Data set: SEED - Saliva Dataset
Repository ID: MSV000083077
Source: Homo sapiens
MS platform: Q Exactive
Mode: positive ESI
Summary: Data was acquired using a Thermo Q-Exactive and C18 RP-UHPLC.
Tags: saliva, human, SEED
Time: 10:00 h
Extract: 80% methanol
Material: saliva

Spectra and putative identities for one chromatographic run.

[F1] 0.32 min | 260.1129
    138.055 (rel. int. 17) <C7H8NO2+>
    152.071 (rel. int. 41) <C8H10NO2+>
    168.065 (rel. int. 7) <C8H10NO3+>
    205.097 (rel. int. 10)
    206.081 (rel. int. 8) <C11H12NO3+>
    223.108 (rel. int. 10)
    224.092 (rel. int. 48) <C11H14NO4+>
    241.119 (rel. int. 21)
    242.102 (rel. int. 100) <C11H16NO5+>
    260.112 (rel. int. 13) <precursor>
Ion C11H18NO6+, likely [M+H]+ of C11H17NO6; structure open.

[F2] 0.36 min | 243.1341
    69.034 (rel. int. 7) <C4H5O+>
    101.060 (rel. int. 9) <C5H9O2+>
    114.037 (rel. int. 10)
    125.023 (rel. int. 31) <C6H5O3+>
    152.071 (rel. int. 11) <C8H10NO2+>
    207.113 (rel. int. 17) <C11H15N2O2+>
    224.092 (rel. int. 11)
    225.091 (rel. int. 7)
    225.123 (rel. int. 24) <C11H17N2O3+>
    243.134 (rel. int. 100) <precursor>
Ion formula C11H19N2O4+; adduct and structure open.

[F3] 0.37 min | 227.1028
    70.066 (rel. int. 27) <C4H8N+>
    101.060 (rel. int. 7) <C5H9O2+>
    108.044 (rel. int. 9) <C6H6NO+>
    116.071 (rel. int. 10) <C5H10NO2+>
    126.055 (rel. int. 12) <C6H8NO2+>
    149.071 (rel. int. 26) <C8H9N2O+>
    163.087 (rel. int. 9) <C9H11N2O+>
    191.082 (rel. int. 98) <C10H11N2O2+>
    209.092 (rel. int. 43) <C10H13N2O3+>
    227.103 (rel. int. 100) <precursor>
Ion formula C10H15N2O4+; adduct and structure open.
Structure candidates for C10H14N2O4 [M+H]+, most likely first: O=C(O)CCC1C=NC(CCC(=O)O)C=N1 (31%); Cyclo(Pro-Glu), O=C(O)CCC1NC(=O)C2CCCN2C1=O (8%); something else (61%)

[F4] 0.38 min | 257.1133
    136.076 (rel. int. 13) <C8H10NO+>
    163.087 (rel. int. 10) <C9H11N2O+>
    179.082 (rel. int. 11) <C9H11N2O2+>
    181.097 (rel. int. 44) <C9H13N2O2+>
    189.066 (rel. int. 40) <C10H9N2O2+>
    207.077 (rel. int. 20) <C10H11N2O3+>
    225.087 (rel. int. 14) <C10H13N2O4+>
    239.103 (rel. int. 26) <C11H15N2O4+>
    239.139 (rel. int. 14)
    257.114 (rel. int. 100) <precursor>
Ion C11H17N2O5+, likely [M+H]+ of C11H16N2O5; structure open.

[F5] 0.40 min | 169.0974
    109.076 (rel. int. 33) <C6H9N2+>
    123.092 (rel. int. 7) <C7H11N2+>
    126.030 (rel. int. 8)
    137.071 (rel. int. 5) <C7H9N2O+>
    141.041 (rel. int. 15)
    150.092 (rel. int. 4)
    151.087 (rel. int. 100) <C8H11N2O+>
    152.009 (rel. int. 3)
    152.091 (rel. int. 5)
    169.097 (rel. int. 78) <precursor>
Ion formula C8H13N2O2+; adduct and structure open.

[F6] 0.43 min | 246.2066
    73.029 (rel. int. 6) <C3H5O2+>
    101.060 (rel. int. 5) <C5H9O2+>
    102.091 (rel. int. 18) <C5H12NO+>
    106.087 (rel. int. 23) <C4H12NO2+>
    116.071 (rel. int. 6) <C5H10NO2+>
    130.086 (rel. int. 9) <C6H12NO2+>
    146.118 (rel. int. 41) <C7H16NO2+>
    200.128 (rel. int. 6)
    228.124 (rel. int. 8)
    246.207 (rel. int. 100) <precursor>
Ion formula C13H28NO3+; adduct and structure open.
Structure candidates for C13H27NO3 [M+H]+, most likely first: CC1(C)CC(O)CC(C)(C)N1CCOCCO (in silico) (13%); CC(C)(O)CON1C(C)(C)CC(O)CC1(C)C (4%); something else (83%)

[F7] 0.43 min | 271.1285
    70.066 (rel. int. 12) <C4H8N+>
    96.044 (rel. int. 8) <C5H6NO+>
    165.066 (rel. int. 8) <C8H9N2O2+>
    175.087 (rel. int. 9) <C10H11N2O+>
    193.097 (rel. int. 8) <C10H13N2O2+>
    203.082 (rel. int. 18) <C11H11N2O2+>
    221.092 (rel. int. 10) <C11H13N2O3+>
    235.108 (rel. int. 19) <C12H15N2O3+>
    253.119 (rel. int. 35) <C12H17N2O4+>
    271.129 (rel. int. 100) <precursor>
Ion formula C12H19N2O5+; adduct and structure open.

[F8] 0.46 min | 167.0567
    96.056 (rel. int. 3) <C4H6N3+>
    107.050 (rel. int. 2)
    121.065 (rel. int. 4)
    121.075 (rel. int. 2)
    123.067 (rel. int. 3) <C5H7N4+>
    124.051 (rel. int. 24) <C5H6N3O+>
    142.061 (rel. int. 6)
    149.071 (rel. int. 4)
    149.107 (rel. int. 2)
    167.057 (rel. int. 100) <precursor>
Ion C6H7N4O2+, likely [M+H]+ of C6H6N4O2; structure open.

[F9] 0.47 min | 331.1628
    70.066 (rel. int. 100) <C4H8N+>
    101.071 (rel. int. 9) <C4H9N2O+>
    110.071 (rel. int. 13) <C5H8N3+>
    127.087 (rel. int. 7) <C6H11N2O+>
    130.050 (rel. int. 22) <C5H8NO3+>
    147.077 (rel. int. 49) <C5H11N2O3+>
    157.098 (rel. int. 58) <C7H13N2O2+>
    185.092 (rel. int. 30) <C8H13N2O3+>
    244.130 (rel. int. 59) <C10H18N3O4+>
    313.140 (rel. int. 7)
Ion C13H23N4O6+, likely [M+H]+ of C13H22N4O6; structure open. Likely class: Polypeptides.
Structure candidates for C13H22N4O6 [M+H]+, most likely first: Ser-Pro-Gln, NC(=O)CCC(NC(=O)C1CCCN1C(=O)C(N)CO)C(=O)O (49%); something else (51%)

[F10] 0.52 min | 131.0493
    71.930 (rel. int. 10)
    72.938 (rel. int. 22)
    89.940 (rel. int. 10)
    90.903 (rel. int. 10)
    90.948 (rel. int. 10)
    103.054 (rel. int. 100) <C8H7+>
    104.058 (rel. int. 6)
    107.951 (rel. int. 11)
    113.964 (rel. int. 11)
    125.961 (rel. int. 11)
Ion formula C9H7O+; adduct and structure open.
Structure candidates for C9H8O2 [M+H-H2O]+, most likely first: Cinnamic acid, O=C(O)C=Cc1ccccc1 (14%); something else (86%)

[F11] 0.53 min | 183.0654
    84.960 (rel. int. 10)
    97.029 (rel. int. 21) <C5H5O2+>
    122.097 (rel. int. 10)
    123.044 (rel. int. 21) <C7H7O2+>
    125.024 (rel. int. 100) <C6H5O3+>
    137.060 (rel. int. 10) <C8H9O2+>
    153.103 (rel. int. 16)
    165.055 (rel. int. 16) <C9H9O3+>
    165.102 (rel. int. 58)
    183.065 (rel. int. 39) <precursor>
Ion C9H11O4+, likely [M+H]+ of C9H10O4; structure open.

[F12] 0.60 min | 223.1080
    120.081 (rel. int. 100) <C8H10N+>
    149.060 (rel. int. 3)
    161.072 (rel. int. 5) <C9H9N2O+>
    187.087 (rel. int. 6) <C11H11N2O+>
    205.050 (rel. int. 6)
    205.098 (rel. int. 30) <C11H13N2O2+>
    206.081 (rel. int. 6) <C11H12NO3+>
    223.109 (rel. int. 73) <precursor>
Ion formula C11H15N2O3+; adduct and structure open. Likely class: Carboxylic acids and derivatives.

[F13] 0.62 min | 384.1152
    70.066 (rel. int. 24)
    136.062 (rel. int. 4) <C5H6N5+>
    162.078 (rel. int. 11) <C7H8N5+>
    188.057 (rel. int. 4) <C8H6N5O+>
    199.934 (rel. int. 3)
    206.068 (rel. int. 5) <C8H8N5O2+>
    234.063 (rel. int. 14) <C9H8N5O3+>
    252.073 (rel. int. 100) <C9H10N5O4+>
    292.024 (rel. int. 3)
    384.118 (rel. int. 15) <precursor>
[M+H]+ of C14H17N5O8. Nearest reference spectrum S-N6-succinyladenosine, O=C(O)CC(Nc1ncnc2c1ncn2C1OC(CO)C(O)C1O)C(=O)O; the fit is partial, so an isomer is as likely. (Nucleosides, nucleotides, and analogues / Purine nucleosides)

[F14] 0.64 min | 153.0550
    79.055 (rel. int. 34) <C6H7+>
    83.049 (rel. int. 52) <C5H7O+>
    97.065 (rel. int. 12) <C6H9O+>
    107.049 (rel. int. 26) <C7H7O+>
    111.044 (rel. int. 50) <C6H7O2+>
    125.060 (rel. int. 21) <C7H9O2+>
    135.044 (rel. int. 20) <C8H7O2+>
    135.081 (rel. int. 13)
    136.076 (rel. int. 12)
    153.055 (rel. int. 100) <precursor>
Ion formula C8H9O3+; adduct and structure open.

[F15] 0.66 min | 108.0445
    53.039 (rel. int. 18) <C4H5+>
    67.055 (rel. int. 4)
    79.055 (rel. int. 7)
    80.050 (rel. int. 100) <C5H6N+>
    81.034 (rel. int. 5) <C5H5O+>
    81.070 (rel. int. 6)
    96.044 (rel. int. 3)
    108.045 (rel. int. 83) <precursor>
Ion formula C6H6NO+; adduct and structure open.

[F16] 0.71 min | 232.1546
    60.081 (rel. int. 11) <C3H10N+>
    85.029 (rel. int. 100) <C4H5O2+>
    173.081 (rel. int. 14) <C8H13O4+>
    232.155 (rel. int. 28) <precursor>
CAR 4:0, C11H21NO4, [M+H]+ (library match). The spectrum gives chain length, not branching or attachment site.

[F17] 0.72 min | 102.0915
    57.034 (rel. int. 3) <C3H5O+>
    57.070 (rel. int. 55) <C4H9+>
    67.055 (rel. int. 4) <C5H7+>
    73.053 (rel. int. 5)
    78.997 (rel. int. 3)
    84.081 (rel. int. 19) <C5H10N+>
    84.960 (rel. int. 10)
    85.065 (rel. int. 8) <C5H9O+>
    97.008 (rel. int. 12)
    102.091 (rel. int. 100) <precursor>
Ion formula C5H12NO+; adduct and structure open. May be an in-source fragment.

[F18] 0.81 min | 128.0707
    55.935 (rel. int. 16)
    70.066 (rel. int. 100) <C4H8N+>
    71.069 (rel. int. 3)
    88.969 (rel. int. 4)
Ion formula C6H10NO2+; adduct and structure open.

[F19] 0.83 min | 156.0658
    70.066 (rel. int. 100) <C4H8N+>
    72.938 (rel. int. 5)
    74.097 (rel. int. 4)
    90.948 (rel. int. 3)
    109.065 (rel. int. 5)
    111.044 (rel. int. 5) <C6H7O2+>
    113.964 (rel. int. 8)
    128.071 (rel. int. 27) <C6H10NO2+>
    131.975 (rel. int. 6)
    156.065 (rel. int. 14) <precursor>
Ion formula C7H10NO3+; adduct and structure open.
Structure candidates for C7H9NO3 [M+H]+, most likely first: 6,7,8,8a-tetrahydropyrrolo[2,1-c][1,4]oxazine-1,4-dione, O=C1OCC(=O)N2CCCC12 (17%); 6,7,8,8a-tetrahydro-4H-pyrrolo[2,1-c][1,4]oxazine-1,3-dione, O=C1CN2CCCC2C(=O)O1 (3%); something else (80%)

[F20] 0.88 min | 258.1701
    58.066 (rel. int. 87) <C3H8N+>
    81.070 (rel. int. 8) <C6H9+>
    84.081 (rel. int. 3)
    123.117 (rel. int. 25) <C9H15+>
    140.143 (rel. int. 6) <C9H18N+>
    258.170 (rel. int. 100) <precursor>
Ion C13H24NO4+, likely [M+H]+ of C13H23NO4; structure open.
Structure candidates for C13H23NO4 [M+H]+, most likely first: 4-oxo-4-(2,2,6,6-tetramethylpiperidin-4-yl)oxybutanoic acid, CC1(C)CC(OC(=O)CCC(=O)O)CC(C)(C)N1 (39%); COC(=O)CC(=O)OC1CC(C)(C)NC(C)(C)C1 (7%); something else (54%)

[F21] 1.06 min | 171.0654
    72.045 (rel. int. 13)
    83.049 (rel. int. 11) <C5H7O+>
    83.086 (rel. int. 3) <C6H11+>
    89.071 (rel. int. 17)
    101.060 (rel. int. 9) <C5H9O2+>
    111.044 (rel. int. 30) <C6H7O2+>
    130.966 (rel. int. 5)
    140.047 (rel. int. 7) <C7H8O3+•>
    148.977 (rel. int. 14)
    171.065 (rel. int. 100) <precursor>
Ion C8H11O4+, likely [M+H]+ of C8H10O4; structure open.
Structure candidates for C8H10O4 [M+H]+, most likely first: COc1cc(O)cc(OC)c1O (6%); 2,5-dimethoxybenzene-1,3-diol, COc1cc(O)c(OC)c(O)c1 (4%); 3,5-dimethoxybenzene-1,2-diol, COc1cc(O)c(O)c(OC)c1 (4%); something else (86%)

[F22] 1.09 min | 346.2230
    62.061 (rel. int. 5) <C2H8NO+>
    81.070 (rel. int. 7) <C6H9+>
    102.092 (rel. int. 100) <C5H12NO+>
    123.117 (rel. int. 19) <C9H15+>
    128.107 (rel. int. 4) <C7H14NO+>
    145.050 (rel. int. 4) <C6H9O4+>
    346.223 (rel. int. 37) <precursor>
Ion formula C17H32NO6+; adduct and structure open.

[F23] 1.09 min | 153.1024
    55.018 (rel. int. 7) <C3H3O+>
    79.055 (rel. int. 6) <C6H7+>
    97.065 (rel. int. 5) <C6H9O+>
    109.076 (rel. int. 3) <C6H9N2+>
    111.044 (rel. int. 11)
    123.092 (rel. int. 34) <C7H11N2+>
    125.060 (rel. int. 15)
    135.092 (rel. int. 62) <C8H11N2+>
    136.095 (rel. int. 3)
    153.102 (rel. int. 100) <precursor>
Ion formula C8H13N2O+; adduct and structure open.
Structure candidates for C8H12N2O [M+H]+, most likely first: 2-(3,6-dimethylpyrazin-2-yl)ethanol, Cc1cnc(C)c(CCO)n1 (12%); Cc1cnc(CCO)c(C)n1 (in silico) (4%); something else (84%)

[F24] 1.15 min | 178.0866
    58.066 (rel. int. 12) <C3H8N+>
    88.022 (rel. int. 4)
    91.054 (rel. int. 10) <C7H7+>
    119.050 (rel. int. 35) <C8H7O+>
    133.065 (rel. int. 5) <C9H9O+>
    136.076 (rel. int. 18) <C8H10NO+>
    151.076 (rel. int. 5) <C9H11O2+>
    155.035 (rel. int. 6)
    172.953 (rel. int. 11)
    178.086 (rel. int. 100) <precursor>
Ion formula C10H12NO2+; adduct and structure open.

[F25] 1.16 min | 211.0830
    83.024 (rel. int. 7) <C3H3N2O+>
    84.960 (rel. int. 9)
    111.019 (rel. int. 12) <C4H3N2O2+>
    124.051 (rel. int. 10) <C5H6N3O+>
    137.059 (rel. int. 7)
    138.067 (rel. int. 11) <C6H8N3O+>
    179.056 (rel. int. 7) <C7H7N4O2+>
    180.064 (rel. int. 100) <C7H8N4O2+•>
    181.072 (rel. int. 22) <C7H9N4O2+>
    211.082 (rel. int. 39) <precursor>
Ion C8H11N4O3+, likely [M+H]+ of C8H10N4O3; structure open. Likely class: Imidazopyrimidines.
Structure candidates for C8H10N4O3 [M+H]+, most likely first: COn1c(=O)c2c(ncn2C)n(C)c1=O (in silico) (15%); 1-methoxy-3,8-dimethyl-7H-purine-2,6-dione, COn1c(=O)c2[nH]c(C)nc2n(C)c1=O (7%); 6-methoxy-1,4-dimethylpyrazolo[4,5-d]pyrimidine-5,7-dione, COn1c(=O)c2c(cnn2C)n(C)c1=O (5%); something else (73%)

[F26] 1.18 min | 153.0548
    79.054 (rel. int. 5) <C6H7+>
    94.065 (rel. int. 12)
    97.028 (rel. int. 5) <C5H5O2+>
    109.076 (rel. int. 20)
    111.044 (rel. int. 100) <C6H7O2+>
    111.969 (rel. int. 6)
    125.060 (rel. int. 32) <C7H9O2+>
    135.044 (rel. int. 10) <C8H7O2+>
    135.092 (rel. int. 76)
    153.055 (rel. int. 83) <precursor>
Ion formula C8H9O3+; adduct and structure open.

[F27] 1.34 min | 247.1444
    60.081 (rel. int. 41) <C3H10N+ protonated trimethylamine>
    84.960 (rel. int. 4)
    127.940 (rel. int. 3)
    146.060 (rel. int. 42) <C9H8NO+>
    188.071 (rel. int. 100) <C11H10NO2+ from *C(Cc1c[nH]c2ccccc12)C(=O)O>
    189.075 (rel. int. 3)
    247.146 (rel. int. 5) <precursor>
[M]+ of C14H19N2O2: Hypaphorine, C[N+](C)(C)C(Cc1c[nH]c2ccccc12)C(=O)O. Likely class: Carboxylic acids and derivatives.
Structure candidates for C14H19N2O2 [M]+, most likely first: Hypaphorine, C[N+](C)(C)C(Cc1c[nH]c2ccccc12)C(=O)O (90%); something else (10%)

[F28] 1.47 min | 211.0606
    84.960 (rel. int. 25)
    151.039 (rel. int. 7) <C8H7O3+>
    165.055 (rel. int. 100) <C9H9O3+>
    175.087 (rel. int. 14)
    186.965 (rel. int. 10)
    193.050 (rel. int. 10) <C10H9O4+>
    193.098 (rel. int. 26)
    193.135 (rel. int. 7)
    200.918 (rel. int. 7)
    211.061 (rel. int. 51) <precursor>
Ion C10H11O5+, likely [M+H]+ of C10H10O5; structure open.
Structure candidates for C10H10O5 [M+H]+, most likely first: Vanilpyruvic acid, COc1cc(CC(=O)C(=O)O)ccc1O (5%); 3,5-dihydroxy-7-methoxy-2,3-dihydrochromen-4-one, COc1cc(O)c2c(c1)OCC(O)C2=O (5%); something else (90%)

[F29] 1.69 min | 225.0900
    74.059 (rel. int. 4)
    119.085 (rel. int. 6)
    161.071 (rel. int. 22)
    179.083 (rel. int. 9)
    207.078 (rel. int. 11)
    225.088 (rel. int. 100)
Not annotated.

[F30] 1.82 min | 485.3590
    70.066 (rel. int. 27) <C4H8N+>
    84.045 (rel. int. 6) <C4H6NO+>
    102.092 (rel. int. 100) <C5H12NO+>
    123.117 (rel. int. 5) <C9H15+>
    129.066 (rel. int. 11) <C5H9N2O2+>
    184.170 (rel. int. 4)
    229.155 (rel. int. 37) <C11H21N2O3+>
    258.108 (rel. int. 4)
    302.196 (rel. int. 4)
    485.358 (rel. int. 40) <precursor>
Ion C26H49N2O6+, likely [M+H]+ of C26H48N2O6; structure open.
Structure candidates for C26H48N2O6 [M+H]+, most likely first: CC1(C)CC(OC(=O)CCC(=O)OC2CC(C)(C)N(CCO)C(C)(C)C2)CC(C)(C)N1CCO (45%); CC(O)N1C(C)(C)CC(OC(=O)CCC(=O)OC2CC(C)(C)N(C(C)O)C(C)(C)C2)CC1(C)C (16%); CCON1C(C)(C)CC(OC(=O)CCC(=O)OC2CC(C)(C)N(OCC)C(C)(C)C2)CC1(C)C (13%); CC1(C)CC(C(CC(=O)O)(C(=O)O)C2CC(C)(C)N(CCO)C(C)(C)C2)CC(C)(C)N1CCO (4%); something else (22%)
